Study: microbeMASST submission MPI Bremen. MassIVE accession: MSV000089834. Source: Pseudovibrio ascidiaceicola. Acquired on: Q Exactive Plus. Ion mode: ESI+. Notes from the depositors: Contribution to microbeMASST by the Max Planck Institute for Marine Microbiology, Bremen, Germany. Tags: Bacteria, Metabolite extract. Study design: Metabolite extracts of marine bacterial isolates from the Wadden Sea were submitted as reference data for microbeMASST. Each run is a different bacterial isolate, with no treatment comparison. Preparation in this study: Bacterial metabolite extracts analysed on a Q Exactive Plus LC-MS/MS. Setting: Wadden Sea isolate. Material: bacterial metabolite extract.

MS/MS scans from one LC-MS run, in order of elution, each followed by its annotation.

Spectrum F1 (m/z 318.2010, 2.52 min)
{86.0966, 9999}[C5H12N+] {185.1642, 8979}[C10H21N2O+ (loss of C4H7NO4)] {72.0810, 2737}[C4H10N+] {213.1594, 1190}[C11H21N2O2+ (loss of C3H7NO3)] {205.0816, 333}
Annotation?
C14H28N3O5+; most likely C14H27N3O5 as [M+H]+. No structure assigned. Class: Polypeptides. Estimated probability 0.98.
Chance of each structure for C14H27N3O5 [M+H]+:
  Val-Ile-Ser, CCC(C)C(NC(=O)C(N)C(C)C)C(=O)NC(CO)C(=O)O, p=0.13
  Val-Leu-Ser, CC(C)CC(NC(=O)C(N)C(C)C)C(=O)NC(CO)C(=O)O, p=0.06
  Ile-Val-Ser, CCC(C)C(N)C(=O)NC(C(=O)NC(CO)C(=O)O)C(C)C, p=0.06
  Leu-Val-Ser, CC(C)CC(N)C(=O)NC(C(=O)NC(CO)C(=O)O)C(C)C, p=0.03
  none of these, p=0.72

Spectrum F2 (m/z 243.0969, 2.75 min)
{127.0498, 9999}[C5H7N2O2+ (loss of C5H8O3)] {117.0545, 1786}[C5H9O3+ (loss of C5H6N2O2)] {99.0441, 1023}[C5H7O2+ (loss of C5H8N2O3)] {73.0286, 267}[C3H5O2+ (loss of C7H10N2O3)] {81.0337, 231}[C5H5O+ (loss of C5H10N2O4)] {214.9897, 222}
Identity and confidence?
[M+H]+ of Thymidine (C10H14N2O5); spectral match. Cc1cn(C2CC(O)C(CO)O2)c(=O)nc1O

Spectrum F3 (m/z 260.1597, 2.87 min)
{242.1489, 9999}[C11H20N3O3+ (loss of H2O)] {197.1276, 6581}[C10H17N2O2+ (loss of CH5NO2)] {86.0966, 6537}[C5H12N+ (loss of C6H10N2O4)] {243.1317, 2286} {132.1013, 1993}[C6H14NO2+ (loss of C5H8N2O2)] {196.1437, 1526}[C10H18N3O+ (loss of CH2O2 + H2O)]
{84.0447, 1498}[C4H6NO+ (loss of C7H16N2O3)] {83.0605, 1412}[C4H7N2+ (loss of C7H15NO4)] {147.1122, 1200}[C6H15N2O2+ (loss of C5H7NO2)] {129.0652, 674}[C5H9N2O2+ (loss of C6H13NO2)] {242.1717, 560} {147.0753, 417}[C5H11N2O3+ (loss of C6H11NO)]
{225.1240, 394} {157.1324, 354}
What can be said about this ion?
C11H22N3O4+; most likely C11H21N3O4 as [M+H]+. No structure assigned. Estimated probability 0.97.
Chance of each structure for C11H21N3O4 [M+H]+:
  Gln-Ile, CCC(C)C(NC(=O)C(N)CCC(N)=O)C(=O)O, p=0.10
  Gln-Leu, CC(C)CC(NC(=O)C(N)CCC(N)=O)C(=O)O, p=0.06
  none of these, p=0.84

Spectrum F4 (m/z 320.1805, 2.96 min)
{86.0966, 9999}[C5H12N+] {173.1278, 4689}[C8H17N2O2+ (loss of C5H9NO4)] {207.0965, 3759}[C7H15N2O5+ (loss of C6H11NO)] {171.0759, 3344}[C7H11N2O3+ (loss of C6H15NO3)] {189.0859, 2702}[C7H13N2O4+ (loss of C6H13NO2)] {201.1225, 2491}[C9H17N2O3+ (loss of C4H9NO3)]
{120.0652, 1831}[C4H10NO3+] {284.1603, 857}[C13H22N3O4+ (loss of 2 H2O)] {155.1169, 332} {183.1131, 243} {60.0447, 233} {224.0931, 218}
{56.0497, 211}
Best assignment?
C13H26N3O6+; most likely C13H25N3O6 as [M+H]+. No structure assigned. Estimated probability 0.97.
Chance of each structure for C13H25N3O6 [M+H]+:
  Leu-Ser-Thr, CC(C)CC(N)C(=O)NC(CO)C(=O)NC(C(=O)O)C(C)O, p=0.21
  Ile-Ser-Thr, CCC(C)C(N)C(=O)NC(CO)C(=O)NC(C(=O)O)C(C)O, p=0.04
  none of these, p=0.75

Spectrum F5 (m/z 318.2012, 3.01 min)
{185.1638, 9999}[C10H21N2O+ (loss of C4H7NO4)] {86.0966, 8456}[C5H12N+] {72.0810, 6425}[C4H10N+] {213.1591, 1644}[C11H21N2O2+ (loss of C3H7NO3)] {219.1338, 1191}[C9H19N2O4+ (loss of C5H9NO)] {201.1225, 956}[C9H17N2O3+ (loss of C5H11NO2)]
{248.8784, 364} {276.8735, 290} {242.1569, 235} {195.1221, 226} {262.8972, 222}
Which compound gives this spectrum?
C14H28N3O5+; most likely C14H27N3O5 as [M+H]+. No structure assigned. Class: Polypeptides. Estimated probability 0.98.
Chance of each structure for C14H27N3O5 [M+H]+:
  Val-Ile-Ser, CCC(C)C(NC(=O)C(N)C(C)C)C(=O)NC(CO)C(=O)O, p=0.13
  Val-Leu-Ser, CC(C)CC(NC(=O)C(N)C(C)C)C(=O)NC(CO)C(=O)O, p=0.06
  Ile-Val-Ser, CCC(C)C(N)C(=O)NC(C(=O)NC(CO)C(=O)O)C(C)C, p=0.06
  Leu-Val-Ser, CC(C)CC(N)C(=O)NC(C(=O)NC(CO)C(=O)O)C(C)C, p=0.03
  none of these, p=0.72

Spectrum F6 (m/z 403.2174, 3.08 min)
{171.1484, 9999}[C9H19N2O+] {72.0811, 7797}[C4H10N+] {199.1439, 2317}[C10H19N2O2+] {205.0811, 2084}[C7H13N2O5+ (loss of C10H18N2O2)] {215.1032, 456}[C9H15N2O4+ (loss of C8H16N2O3)] {187.0704, 436}[C7H11N2O4+]
{170.0453, 405}[C7H8NO4+]
Identity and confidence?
C17H31N4O7+; most likely C17H30N4O7 as [M+H]+. No structure assigned. Estimated probability 0.98.
Chance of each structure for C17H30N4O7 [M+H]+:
  CC(C)C(N)C(=O)NC(C(=O)NCC(=O)NC(CCC(=O)O)C(=O)O)C(C)C (in silico), p=0.14
  none of these, p=0.86

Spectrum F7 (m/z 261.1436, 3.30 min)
{197.1277, 9999}[C10H17N2O2+ (loss of CH2O2 + H2O)] {86.0966, 4492}[C5H12N+ (loss of C6H9NO5)] {132.1014, 3789}[C6H14NO2+ (loss of C5H7NO3)] {243.1538, 2641} {84.0445, 2246}[C4H6NO+ (loss of C7H15NO4)] {243.1309, 1936}
{129.0651, 1795}[C5H9N2O2+ (loss of C6H12O3)] {237.9076, 1631} {87.0996, 1586} {198.1304, 1551} {244.1363, 1245} {225.1228, 676}[C11H17N2O3+ (loss of 2 H2O)]
{102.0547, 427}[C4H8NO2+ (loss of C7H13NO3)] {133.1049, 410}
What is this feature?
C11H21N2O5+; most likely C11H20N2O5 as [M+H]+. No structure assigned. Estimated probability 0.97.
Chance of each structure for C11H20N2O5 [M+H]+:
  glutamylisoleucine, CCC(C)C(NC(=O)C(N)CCC(=O)O)C(=O)O, p=0.43
  Glu-Leu, CC(C)CC(NC(=O)C(N)CCC(=O)O)C(=O)O, p=0.03
  gamma-Glu-Ile, CCC(C)C(NC(=O)CCC(N)C(=O)O)C(=O)O, p=0.03
  none of these, p=0.51

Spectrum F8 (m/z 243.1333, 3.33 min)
{86.0966, 9999}[C5H12N+ (loss of C6H7NO4)] {132.1013, 9047}[C6H14NO2+ (loss of C5H5NO2)] {197.1276, 8080}[C10H17N2O2+ (loss of CH2O2)] {84.0445, 5371}[C4H6NO+ (loss of C7H13NO3)] {129.0652, 2063}[C5H9N2O2+ (loss of C6H10O2)] {83.0604, 389}
{141.0651, 348} {57.0703, 340} {198.1109, 296} {169.1317, 272} {232.9331, 252} {155.1471, 250}
What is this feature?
The ion is C11H19N2O4+. Class: Carboxylic acids and derivatives. Estimated probability 1.00.

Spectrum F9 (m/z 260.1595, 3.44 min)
{86.0966, 9999}[C5H12N+ (loss of C6H10N2O4)] {242.1487, 6303}[C11H20N3O3+ (loss of H2O)] {197.1276, 3913}[C10H17N2O2+ (loss of CH5NO2)] {132.1014, 2510}[C6H14NO2+ (loss of C5H8N2O2)] {243.1328, 2272}[C11H19N2O4+ (loss of NH3)] {171.1120, 1273}
{147.0757, 1260} {84.0445, 1102}[C4H6NO+ (loss of C7H16N2O3)] {83.0604, 927}[C4H7N2+ (loss of C7H15NO4)] {143.1171, 727} {196.1435, 715} {101.0709, 663}[C4H9N2O+ (loss of C7H13NO3)]
{90.0549, 292} {129.0656, 252}[C5H9N2O2+ (loss of C6H13NO2)]
Identity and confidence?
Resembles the [M+H]+ spectrum of gamma-Glutamylleucine (CC(C)CC(N=C(O)CCC(N)C(=O)O)C(=O)O, m/z 261.1445); the precursor differs by +HN -O. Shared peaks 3, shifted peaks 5. Likely C11H21N3O4, observed as [M+H]+. Treat the relationship as a lead only.

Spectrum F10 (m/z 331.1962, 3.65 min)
{86.0965, 9999}[C5H12N+] {200.1020, 2580}[C8H14N3O3+ (loss of C6H13NO2)] {131.1173, 2558}[C6H15N2O+] {201.0860, 2140}[C8H13N2O4+ (loss of C6H14N2O)] {98.9841, 1835} {242.1488, 1412}[C11H20N3O3+ (loss of C3H7NO2)]
{218.1124, 1335}[C8H16N3O4+ (loss of C6H11NO)] {225.1223, 1031}[C11H17N2O3+ (loss of C3H10N2O2)] {208.0956, 498}[C11H14NO3+ (loss of C3H13N3O2)] {69.0701, 226}
Best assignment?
C14H27N4O5+; most likely C14H26N4O5 as [M+H]+. No structure assigned. Estimated probability 0.98.
Chance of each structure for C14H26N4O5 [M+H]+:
  Leu-Gln-Ala, CC(C)CC(N)C(=O)NC(CCC(N)=O)C(=O)NC(C)C(=O)O, p=0.16
  Ile-Gln-Ala, CCC(C)C(N)C(=O)NC(CCC(N)=O)C(=O)NC(C)C(=O)O, p=0.13
  none of these, p=0.71

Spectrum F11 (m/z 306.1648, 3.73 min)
{147.0757, 9999}[C5H11N2O3+ (loss of C7H13NO3)] {219.1326, 6381}[C9H19N2O4+ (loss of C3H5NO2)] {175.0708, 5898}[C6H11N2O4+ (loss of C6H13NO2)] {86.0966, 4350}[C5H12N+] {132.1016, 4150}[C6H14NO2+ (loss of C6H10N2O4)] {129.0654, 2849}[C5H9N2O2+ (loss of C7H15NO4)]
{60.0448, 2356}[C2H6NO+] {102.0550, 2086}[C4H8NO2+] {201.1229, 1124}[C9H17N2O3+ (loss of C3H7NO3)] {254.8824, 558} {183.1126, 521}[C9H15N2O2+ (loss of C3H9NO4)] {173.1279, 509}[C8H17N2O2+ (loss of C4H7NO4)]
{255.8785, 430} {229.1170, 412}[C10H17N2O4+ (loss of C2H7NO2)]
Best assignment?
C12H24N3O6+; most likely C12H23N3O6 as [M+H]+. No structure assigned. Estimated probability 0.99.
Chance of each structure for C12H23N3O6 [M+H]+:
  Ser-Ser-Leu, CC(C)CC(NC(=O)C(CO)NC(=O)C(N)CO)C(=O)O, p=0.49
  Ser-Ser-Ile, CCC(C)C(NC(=O)C(CO)NC(=O)C(N)CO)C(=O)O, p=0.10
  none of these, p=0.41

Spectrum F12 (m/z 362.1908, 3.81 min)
{86.0966, 9999}[C5H12N+] {215.1379, 9115}[C10H19N2O3+ (loss of C5H9NO4)] {231.0970, 3271}[C9H15N2O5+ (loss of C6H13NO2)] {213.0863, 1985}[C9H13N2O4+ (loss of C6H15NO3)] {243.1337, 1813}[C11H19N2O4+ (loss of C4H9NO3)] {102.0549, 1350}[C4H8NO2+]
{120.0652, 647}[C4H10NO3+] {197.1261, 401} {71.9840, 354} {124.1446, 329} {209.1511, 293} {106.9055, 281}
Best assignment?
C15H28N3O7+; most likely C15H27N3O7 as [M+H]+. No structure assigned. Class: Polypeptides. Estimated probability 0.98.

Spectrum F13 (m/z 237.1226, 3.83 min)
{120.0804, 9999}[C8H10N+ (loss of C4H7NO3)] {86.0966, 2068}[C5H12N+ (loss of C7H5NO3)] {129.1017, 1517}[C6H13N2O+ (loss of C6H4O2)] {213.9215, 1384} {84.0810, 249}
Which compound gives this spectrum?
C12H17N2O3+; most likely C12H16N2O3 as [M+H]+. No structure assigned. Estimated probability 0.95.

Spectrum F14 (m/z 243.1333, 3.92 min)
{86.0966, 9999}[C5H12N+ (loss of C6H7NO4)] {132.1014, 8510}[C6H14NO2+ (loss of C5H5NO2)] {197.1276, 6982}[C10H17N2O2+ (loss of CH2O2)] {84.0445, 5375}[C4H6NO+ (loss of C7H13NO3)] {141.0653, 1061}[C6H9N2O2+ (loss of C5H10O2)] {243.1326, 827}[C11H19N2O4+ (precursor)]
{129.0656, 799}[C5H9N2O2+ (loss of C6H10O2)]
Identity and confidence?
The ion is C11H19N2O4+. Estimated probability 1.00.

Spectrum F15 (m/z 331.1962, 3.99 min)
{86.0965, 9999}[C5H12N+] {98.9841, 4189} {131.1174, 3747}[C6H15N2O+] {200.1021, 1759}[C8H14N3O3+ (loss of C6H13NO2)] {201.0861, 1597}[C8H13N2O4+ (loss of C6H14N2O)] {242.1490, 1543}[C11H20N3O3+ (loss of C3H7NO2)]
{225.1220, 1108}[C11H17N2O3+ (loss of C3H10N2O2)] {218.1122, 950}[C8H16N3O4+ (loss of C6H11NO)] {208.0956, 659}[C11H14NO3+ (loss of C3H13N3O2)] {176.9884, 370}
Identity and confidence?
C14H27N4O5+; most likely C14H26N4O5 as [M+H]+. No structure assigned. Estimated probability 0.99.

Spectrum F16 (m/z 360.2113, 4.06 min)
{185.1640, 9999}[C10H21N2O+ (loss of C6H9NO5)] {86.0965, 9350}[C5H12N+] {72.0811, 3811}[C4H10N+] {247.1274, 2068}[C10H19N2O5+ (loss of C6H11NO)] {213.1595, 1633}[C11H21N2O2+ (loss of C5H9NO4)] {148.0598, 1451}[C5H10NO4+]
{95.0794, 408} {180.1134, 390} {118.9979, 386} {231.8774, 367} {57.9844, 360} {136.0202, 342}
{143.9730, 323}
Identity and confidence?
C16H30N3O6+; most likely C16H29N3O6 as [M+H]+. No structure assigned. Estimated probability 0.96.
Chance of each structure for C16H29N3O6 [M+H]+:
  Ile-Val-Glu, CCC(C)C(N)C(=O)NC(C(=O)NC(CCC(=O)O)C(=O)O)C(C)C, p=0.48
  Leu-Val-Glu, CC(C)CC(N)C(=O)NC(C(=O)NC(CCC(=O)O)C(=O)O)C(C)C, p=0.06
  Val-Ile-Glu, CCC(C)C(NC(=O)C(N)C(C)C)C(=O)NC(CCC(=O)O)C(=O)O, p=0.04
  none of these, p=0.42

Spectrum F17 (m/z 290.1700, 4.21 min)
{86.0966, 9999}[C5H12N+] {177.0861, 5786}[C6H13N2O4+ (loss of C6H11NO)] {173.1277, 3901}[C8H17N2O2+ (loss of C4H7NO3)] {201.1224, 1935}[C9H17N2O3+ (loss of C3H7NO2)] {60.0448, 1070}[C2H6NO+] {155.1172, 452}[C8H15N2O+ (loss of C4H9NO4)]
{159.0759, 387}
Identity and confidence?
C12H24N3O5+; most likely C12H23N3O5 as [M+H]+. No structure assigned. Estimated probability 0.99.
Chance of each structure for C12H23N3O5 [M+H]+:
  Ile-Ser-Ala, CCC(C)C(N)C(=O)NC(CO)C(=O)NC(C)C(=O)O, p=0.46
  Leu-Ser-Ala, CC(C)CC(N)C(=O)NC(CO)C(=O)NC(C)C(=O)O, p=0.09
  none of these, p=0.45

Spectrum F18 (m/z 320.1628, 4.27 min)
{203.1205, 9999}[C9H19N2OS+ (loss of C4H7NO3)] {158.0991, 3115}[C8H16NS+ (loss of C5H10N2O4)] {104.0526, 2729}[C4H10NS+] {72.0812, 1228}[C4H10N+] {231.1149, 1186}[C10H19N2O2S+ (loss of C3H7NO2)] {189.1226, 1149}[C8H17N2O3+ (loss of C5H9NOS)]
{56.0500, 252}
What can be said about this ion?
C13H26N3O4S+; most likely C13H25N3O4S as [M+H]+. No structure assigned. Estimated probability 1.00.
Chance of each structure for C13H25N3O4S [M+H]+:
  Met-Val-Ala, CSCCC(N)C(=O)NC(C(=O)NC(C)C(=O)O)C(C)C, p=0.43
  none of these, p=0.57

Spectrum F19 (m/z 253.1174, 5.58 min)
{166.0855, 9999}[C9H12NO2+ (loss of C3H5NO2)] {60.0449, 4858}[C2H6NO+ (loss of C10H11NO3)] {98.9842, 4279} {120.0804, 4148}[C8H10N+ (loss of C4H7NO4)] {207.1121, 2237}[C11H15N2O2+ (loss of CH2O2)] {208.9831, 1661}
{197.1165, 659}[C11H17O3+ (loss of CN2O)] {253.1173, 534}[C12H17N2O4+ (precursor)] {148.1118, 482}[C10H14N+ (loss of C2H3NO4)] {235.1065, 235}
Annotation?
[M+H]+ of C12H16N2O4: Ser-phe, NC(CO)C(=O)NC(Cc1ccccc1)C(=O)O, or an isomer much like it. Estimated probability 0.90.
Chance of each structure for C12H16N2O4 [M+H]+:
  Ser-phe, NC(CO)C(=O)NC(Cc1ccccc1)C(=O)O, p=0.90
  none of these, p=0.10

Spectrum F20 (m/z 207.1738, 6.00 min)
{207.1734, 9999}[C14H23O+ (precursor)] {111.1167, 1683}[C8H15+ (loss of C6H8O)] {189.1633, 1680}[C14H21+ (loss of H2O)] {149.1316, 815}[C11H17+ (loss of C3H6O)] {69.0701, 809}[C5H9+ (loss of C9H14O)] {123.1163, 438}[C9H15+ (loss of C5H8O)]
{184.9693, 340} {57.0340, 335}[C3H5O+ (loss of C11H18)] {121.1013, 325}[C9H13+ (loss of C5H10O)] {109.1012, 323}[C8H13+ (loss of C6H10O)] {123.0800, 312}[C8H11O+ (loss of C6H12)] {135.1161, 299}[C10H15+ (loss of C4H8O)]
{133.1003, 291}[C10H13+ (loss of C4H10O)] {183.9717, 287}
Best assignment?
The ion is C14H23O+. Estimated probability 1.00.

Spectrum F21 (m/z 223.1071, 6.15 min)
{166.0855, 9999}[C9H12NO2+ (loss of C2H3NO)] {120.0805, 8681}[C8H10N+ phenylalanine immonium] {177.1015, 2700}[C10H13N2O+ (loss of CH2O2)] {149.0227, 851} {223.1093, 294}[C11H15N2O3+ (precursor)]
What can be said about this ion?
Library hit: Glycyl-L-phenylalanine; C11H14N2O3; [M+H]+; NCC(=O)NC(Cc1ccccc1)C(=O)O.

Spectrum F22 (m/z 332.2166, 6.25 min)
{86.0965, 9999}[C5H12N+] {199.1795, 4694}[C11H23N2O+ (loss of C4H7NO4)] {308.8975, 2014} {98.9842, 1055} {219.1327, 950}[C9H19N2O4+ (loss of C6H11NO)] {136.0618, 659}
{227.1761, 592} {201.1227, 454}[C9H17N2O3+ (loss of C6H13NO2)] {200.8481, 205}
Identity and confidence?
C15H30N3O5+; most likely C15H29N3O5 as [M+H]+. No structure assigned. Estimated probability 0.96.

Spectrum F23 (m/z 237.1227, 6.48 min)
{166.0856, 9999}[C9H12NO2+ (loss of C3H5NO)] {120.0805, 4223}[C8H10N+ (loss of C4H7NO3)] {213.9218, 3537} {183.9116, 758} {115.9639, 728} {201.9220, 402}
{231.9333, 386} {191.1182, 319} {55.9348, 232} {190.9875, 218}
Which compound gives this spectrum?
C12H17N2O3+; most likely C12H16N2O3 as [M+H]+. No structure assigned. Estimated probability 0.96.
Chance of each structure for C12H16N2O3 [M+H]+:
  Ala-phe, CC(N)C(=O)NC(Cc1ccccc1)C(=O)O, p=0.33
  beta-Ala-Phe, NCCC(=O)NC(Cc1ccccc1)C(=O)O, p=0.04
  none of these, p=0.63

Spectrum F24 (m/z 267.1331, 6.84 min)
{74.0604, 9999}[C3H8NO+ (loss of C10H11NO3)] {166.0854, 5761}[C9H12NO2+ (loss of C4H7NO2)] {120.0805, 2059}[C8H10N+ phenylalanine immonium] {221.1271, 1016}[C12H17N2O2+ (loss of CH2O2)] {56.0500, 946}[C3H6N+] {267.1331, 311}[C13H19N2O4+ (precursor)]
{243.8079, 262} {203.1189, 258} {230.1856, 257} {168.8590, 238} {179.8300, 226} {53.0843, 211}
Which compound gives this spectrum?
C13H18N2O4, seen as [M+H]+. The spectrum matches H-Thr-Phe-OH, CC(O)C(N)C(=O)NC(Cc1ccccc1)C(=O)O (MSI level 2). Stereochemistry is not determined.

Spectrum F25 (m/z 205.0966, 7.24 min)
{188.0697, 9999}[C11H10NO2+ (loss of NH3)] {146.0593, 3152}[C9H8NO+ (loss of C2H5NO)] {128.9502, 1099} {163.9395, 1070} {176.9711, 791} {159.0909, 520}[C10H11N2+ (loss of CH2O2)]
{181.9499, 473} {144.0800, 461}[C10H10N+ (loss of CH3NO2)] {141.9579, 310} {149.0225, 277} {146.9608, 258}
Identity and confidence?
[M+H]+, C11H12N2O2, NC(Cc1c[nH]c2ccccc12)C(=O)O, Tryptophan [level 2] Could also be O=C(O)CNCc1c[nH]c2ccccc12.

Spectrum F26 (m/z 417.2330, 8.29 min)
{185.1642, 9999}[C10H21N2O+] {86.0965, 7172}[C5H12N+] {72.0812, 2907}[C4H10N+] {213.1590, 1881}[C11H21N2O2+] {205.0814, 1793}[C7H13N2O5+] {215.1012, 786}
{58.9782, 398} {161.0842, 392} {266.7529, 374} {267.7064, 357} {119.0800, 287}
Which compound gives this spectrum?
C18H33N4O7+; most likely C18H32N4O7 as [M+H]+. No structure assigned. Class: Polypeptides. Estimated probability 0.98.

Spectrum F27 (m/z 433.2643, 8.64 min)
{86.0965, 9999}[C5H12N+] {199.1799, 6332}[C11H23N2O+] {207.0967, 4699}[C7H15N2O5+] {227.1736, 2627} {74.0604, 2459}[C3H8NO+] {189.0859, 2281}[C7H13N2O4+]
{302.1693, 2280}[C13H24N3O5+ (loss of C6H13NO2)] {215.1378, 1797}[C10H19N2O3+] {171.0750, 565} {217.0803, 424} {330.1642, 325} {98.9842, 302}
{373.0034, 277} {430.1050, 264}
Which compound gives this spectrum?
C19H37N4O7+; most likely C19H36N4O7 as [M+H]+. No structure assigned. Estimated probability 0.97.

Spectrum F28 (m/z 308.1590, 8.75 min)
{120.0804, 9999}[C8H10N+ (loss of C7H12N2O4)] {191.1172, 4960}[C11H15N2O+ (loss of C4H7NO3)] {161.0913, 1765}[C6H13N2O3+ (loss of C9H9NO)] {219.1109, 1184} {86.0966, 1173}[C5H12N+]
What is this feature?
C15H22N3O4+; most likely C15H21N3O4 as [M+H]+. No structure assigned. Class: Polypeptides. Estimated probability 0.99.
Chance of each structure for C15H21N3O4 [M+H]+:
  Phe-Ala-Ala, CC(NC(=O)C(C)NC(=O)C(N)Cc1ccccc1)C(=O)O, p=0.45
  H-Ala-Phe-Ala-OH, CC(N)C(=O)NC(Cc1ccccc1)C(=O)NC(C)C(=O)O, p=0.04
  none of these, p=0.51

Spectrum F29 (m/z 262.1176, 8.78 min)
{245.0909, 9999}[C13H13N2O3+ (loss of NH3)] {159.0911, 6908}[C10H11N2+ tryptophan immonium] {144.0801, 6215}[C10H10N+ (loss of C3H6N2O3)] {170.0593, 3161}[C11H8NO+ (loss of C2H8N2O2)] {203.0807, 1389}[C11H11N2O2+ (loss of C2H5NO)] {132.0801, 1380}[C9H10N+ (loss of C4H6N2O3)]
{120.0807, 1185} {130.0647, 1099}[C9H8N+ indolylmethyl (quinolinium)] {86.0968, 306} {74.0238, 208}[C2H4NO2+ (loss of C11H12N2O)] {216.1435, 201}
Best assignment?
Level 2: Trp-gly | C13H15N3O3 | [M+H]+ | NC(Cc1c[nH]c2ccccc12)C(=O)NCC(=O)O

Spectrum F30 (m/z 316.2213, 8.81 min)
{86.0965, 9999}[C5H12N+] {199.1796, 4621}[C11H23N2O+ (loss of C4H7NO3)] {216.1221, 4458}[C10H18NO4+ (loss of C5H12N2)] {203.1381, 1981}[C9H19N2O3+ (loss of C6H11NO)] {176.0909, 1310}[C7H14NO4+ (loss of C8H16N2)] {227.1743, 745}[C12H23N2O2+ (loss of C3H7NO2)]
{159.0646, 381}
Annotation?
C15H30N3O4+; most likely C15H29N3O4 as [M+H]+. No structure assigned. Estimated probability 0.96.
Chance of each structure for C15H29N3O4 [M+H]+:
  Ile-Ile-Ala, CCC(C)C(N)C(=O)NC(C(=O)NC(C)C(=O)O)C(C)CC, p=0.08
  Leu-Leu-Ala, CC(C)CC(N)C(=O)NC(CC(C)C)C(=O)NC(C)C(=O)O, p=0.06
  Ile-Leu-Ala, CCC(C)C(N)C(=O)NC(CC(C)C)C(=O)NC(C)C(=O)O, p=0.06
  Leu-Ile-Ala, CCC(C)C(NC(=O)C(N)CC(C)C)C(=O)NC(C)C(=O)O, p=0.05
  none of these, p=0.75

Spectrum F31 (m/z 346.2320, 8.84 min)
{86.0965, 9999}[C5H12N+] {199.1796, 4814}[C11H23N2O+ (loss of C5H9NO4)] {215.1382, 1167}[C10H19N2O3+ (loss of C6H13NO2)] {233.1484, 1016}[C10H21N2O4+ (loss of C6H11NO)] {227.1743, 888}[C12H23N2O2+ (loss of C4H9NO3)] {120.0651, 283}
What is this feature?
C16H32N3O5+; most likely C16H31N3O5 as [M+H]+. No structure assigned. Estimated probability 1.00.

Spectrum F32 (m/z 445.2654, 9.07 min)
{72.0813, 9999}[C4H10N+] {185.1647, 9813}[C10H21N2O+] {86.0968, 6674}[C5H12N+] {213.1595, 6108}[C11H21N2O2+] {233.1129, 4021}[C9H17N2O5+] {199.1439, 1081}[C10H19N2O2+]
{171.1489, 906}[C9H19N2O+] {55.0549, 225}
Identity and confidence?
C20H37N4O7+; most likely C20H36N4O7 as [M+H]+. No structure assigned. Estimated probability 0.96.
Chance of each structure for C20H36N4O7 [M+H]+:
  CC(C)CC(N)C(=O)NC(C(=O)NC(C(=O)NC(CC(=O)O)C(=O)O)C(C)C)C(C)C (in silico), p=0.07
  CCC(C)C(N)C(=O)NC(C(=O)NC(C(=O)NC(CC(=O)O)C(=O)O)C(C)C)C(C)C (in silico), p=0.03
  none of these, p=0.90

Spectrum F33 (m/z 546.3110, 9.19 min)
{213.1591, 9999}[C11H21N2O2+] {185.1641, 9906}[C10H21N2O+] {72.0810, 5649}[C4H10N+] {215.1018, 4831}[C9H15N2O4+] {86.0967, 4440}[C5H12N+] {217.0811, 3393}[C8H13N2O5+]
{187.1071, 2251}[C8H15N2O3+] {316.1490, 1359}[C13H22N3O6+] {120.0648, 1132}[C4H10NO3+] {235.0914, 972}[C8H15N2O6+] {490.4421, 633} {273.7612, 616}
{506.2195, 595} {54.9032, 593}
What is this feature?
C24H44N5O9+; most likely C24H43N5O9 as [M+H]+. No structure assigned. Estimated probability 0.99.
